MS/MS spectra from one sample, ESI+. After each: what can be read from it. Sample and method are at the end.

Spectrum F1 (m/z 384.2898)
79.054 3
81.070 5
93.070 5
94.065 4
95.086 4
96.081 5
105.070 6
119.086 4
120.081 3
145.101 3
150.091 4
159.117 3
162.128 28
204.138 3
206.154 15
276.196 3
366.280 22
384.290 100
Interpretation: The ion is C25H38NO2+. RT 5.5 min.
Peaks: 384.290 C25H38NO2+ (precursor); 366.280 C25H36NO+ (H2O lost); 276.196 C17H26NO2+; 206.154 C13H20NO+; 204.138 C13H18NO+; 162.128 C11H16N+; 159.117 C12H15+; 150.091 C9H12NO+; 145.101 C11H13+; 120.081 C8H10N+; 119.086 C9H11+; 105.070 C8H9+; 96.081 C6H10N+; 95.086 C7H11+; 94.065 C6H8N+; 93.070 C7H9+; 81.070 C6H9+; 79.054 C6H7+

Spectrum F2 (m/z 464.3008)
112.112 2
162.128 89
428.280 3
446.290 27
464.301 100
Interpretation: The ion is C26H42NO6+. RT 5.6 min.
Peaks: 464.301 C26H42NO6+ (precursor); 446.290 C26H40NO5+ (H2O lost); 162.128 C11H16N+

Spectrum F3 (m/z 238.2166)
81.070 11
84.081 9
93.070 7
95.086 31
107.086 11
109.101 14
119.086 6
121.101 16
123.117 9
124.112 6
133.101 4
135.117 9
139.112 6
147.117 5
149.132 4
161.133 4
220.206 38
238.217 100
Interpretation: The ion is C15H28NO+. RT 5.6 min.
Peaks: 238.217 C15H28NO+ (precursor); 220.206 C15H26N+ (H2O lost); 161.133 C12H17+ (C3H11NO lost); 149.132 C11H17+ (C4H11NO lost); 139.112 C9H15O+ (C6H13N lost); 135.117 C10H15+; 124.112 C8H14N+; 123.117 C9H15+; 121.101 C9H13+; 119.086 C9H11+; 109.101 C8H13+; 107.086 C8H11+; 95.086 C7H11+; 93.070 C7H9+; 84.081 C5H10N+; 81.070 C6H9+

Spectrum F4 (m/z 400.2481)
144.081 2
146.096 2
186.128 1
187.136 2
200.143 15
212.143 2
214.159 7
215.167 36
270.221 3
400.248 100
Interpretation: Tentative composition C24H34NO4+. RT 5.7 min.
Peaks: 400.248 C24H34NO4+ (precursor); 270.221 C19H28N+; 215.167 C15H21N+•; 214.159 C15H20N+; 212.143 C15H18N+; 200.143 C14H18N+; 146.096 C10H12N+; 144.081 C10H10N+

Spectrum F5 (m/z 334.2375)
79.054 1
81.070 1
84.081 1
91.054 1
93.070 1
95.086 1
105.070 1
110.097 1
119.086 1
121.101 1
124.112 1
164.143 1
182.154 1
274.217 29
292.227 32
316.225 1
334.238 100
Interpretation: The ion is C20H32NO3+. RT 5.7 min.
Peaks: 334.238 C20H32NO3+ (precursor); 292.227 C18H30NO2+ (C2H2O lost); 274.217 C18H28NO+ (C2H4O2 lost); 93.070 C7H9+; 84.081 C5H10N+; 81.070 C6H9+

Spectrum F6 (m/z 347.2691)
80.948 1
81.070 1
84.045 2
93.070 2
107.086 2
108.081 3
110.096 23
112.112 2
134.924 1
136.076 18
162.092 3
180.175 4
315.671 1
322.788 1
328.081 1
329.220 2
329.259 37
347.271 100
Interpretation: The ion is C21H35N2O2+. RT 5.8 min.
Peaks: 347.271 C21H35N2O2+ (precursor); 329.259 C21H33N2O+ (H2O lost); 180.175 C12H22N+; 162.092 C10H12NO+; 136.076 C8H10NO+; 112.112 C7H14N+; 110.096 C7H12N+; 108.081 C7H10N+; 107.086 C8H11+; 93.070 C7H9+; 84.045 C4H6NO+

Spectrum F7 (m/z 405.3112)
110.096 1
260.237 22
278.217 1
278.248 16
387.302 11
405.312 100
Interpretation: The ion is C24H41N2O3+. RT 5.8 min.
Peaks: 405.312 C24H41N2O3+ (precursor); 387.302 C24H39N2O2+ (H2O lost); 278.248 C18H32NO+; 260.237 C18H30N+

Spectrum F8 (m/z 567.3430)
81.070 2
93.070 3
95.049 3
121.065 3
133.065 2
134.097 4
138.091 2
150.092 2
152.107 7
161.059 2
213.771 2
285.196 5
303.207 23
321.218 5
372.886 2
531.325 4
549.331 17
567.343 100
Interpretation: Tentative composition C33H47N2O6+. RT 5.9 min.
Peaks: 567.343 C33H47N2O6+ (precursor); 549.331 C33H45N2O5+ (H2O lost); 321.218 C18H29N2O3+; 303.207 C18H27N2O2+; 285.196 C18H25N2O+; 161.059 C10H9O2+; 152.107 C9H14NO+; 150.092 C9H12NO+; 138.091 C8H12NO+; 134.097 C9H12N+; 133.065 C9H9O+; 121.065 C8H9O+; 95.049 C6H7O+; 93.070 C7H9+; 81.070 C6H9+

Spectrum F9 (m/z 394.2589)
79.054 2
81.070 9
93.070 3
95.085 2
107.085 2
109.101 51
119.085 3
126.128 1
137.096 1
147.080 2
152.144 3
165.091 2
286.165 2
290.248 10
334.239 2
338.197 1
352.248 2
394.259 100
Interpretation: The ion is C22H36NO5+. RT 6.0 min.
Peaks: 394.259 C22H36NO5+ (precursor); 334.239 C20H32NO3+ (C2H4O2 lost); 290.248 C19H32NO+; 152.144 C10H18N+; 119.085 C9H11+; 109.101 C8H13+; 95.085 C7H11+; 93.070 C7H9+; 81.070 C6H9+

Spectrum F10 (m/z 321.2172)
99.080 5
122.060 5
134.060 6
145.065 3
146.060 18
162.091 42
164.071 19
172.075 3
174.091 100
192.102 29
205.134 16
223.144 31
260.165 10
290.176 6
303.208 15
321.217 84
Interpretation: C18H29N2O3+; most likely C18H28N2O3 as [M+H]+. No structure assigned. RT 6.0 min.
Peaks: 321.217 C18H29N2O3+ (precursor); 303.208 C18H27N2O2+ (H2O lost); 290.176 C17H24NO3+ (CH5N lost); 260.165 C16H22NO2+ (C2H7NO lost); 223.144 C12H19N2O2+ (C6H10O lost); 205.134 C12H17N2O+; 192.102 C11H14NO2+; 174.091 C11H12NO+; 164.071 C9H10NO2+; 162.091 C10H12NO+; 146.060 C9H8NO+; 134.060 C8H8NO+; 122.060 C7H8NO+; 99.080 C6H11O+

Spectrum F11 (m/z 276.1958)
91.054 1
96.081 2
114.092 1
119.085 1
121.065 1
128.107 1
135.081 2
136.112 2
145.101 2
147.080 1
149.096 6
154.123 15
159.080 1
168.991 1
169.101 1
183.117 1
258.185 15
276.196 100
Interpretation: C17H26NO2+; most likely C17H25NO2 as [M+H]+. No structure assigned. RT 6.3 min.
Peaks: 276.196 C17H26NO2+ (precursor); 258.185 C17H24NO+ (H2O lost); 183.117 C14H15+ (C3H11NO2 lost); 159.080 C11H11O+; 154.123 C9H16NO+; 149.096 C10H13O+; 147.080 C10H11O+; 145.101 C11H13+; 136.112 C9H14N+; 135.081 C9H11O+; 128.107 C7H14NO+; 121.065 C8H9O+; 119.085 C9H11+; 114.092 C6H12NO+; 96.081 C6H10N+; 91.054 C7H7+
Structure candidates for C17H25NO2 [M+H]+, most likely first: Magellanine, CC1=CC(=O)C23CC4CN(C)CCC4C2C(O)CC3C1: 0.12; CC1=CC(=O)C23CCCN(C)CC=CC2C(O)CC3C1: 0.04; none of these: 0.84

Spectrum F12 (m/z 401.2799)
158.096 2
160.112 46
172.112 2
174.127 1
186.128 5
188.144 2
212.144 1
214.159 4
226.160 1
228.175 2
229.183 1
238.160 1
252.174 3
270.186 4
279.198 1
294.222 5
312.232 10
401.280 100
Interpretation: C24H37N2O3+; most likely C24H36N2O3 as [M+H]+. No structure assigned. RT 6.4 min.
Peaks: 401.280 C24H37N2O3+ (precursor); 312.232 C21H30NO+ (C3H7NO2 lost); 294.222 C21H28N+; 270.186 C18H24NO+; 252.174 C18H22N+; 214.159 C15H20N+; 188.144 C13H18N+; 186.128 C13H16N+; 160.112 C11H14N+; 158.096 C11H12N+

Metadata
Source given for the study: environmental samples
Mass spectrometer: Q Exactive
Study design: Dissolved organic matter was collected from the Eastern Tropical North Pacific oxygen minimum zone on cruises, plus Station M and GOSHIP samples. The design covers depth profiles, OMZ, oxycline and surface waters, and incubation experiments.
Run details: material: dissolved organic matter from seawater (PPL extract); extract: solid phase extraction (PPL), methanol; method: C18 reverse phase, Q Exactive, positive ESI; setting: oxycline
Dataset: Lab ETNP 2017 and 2018
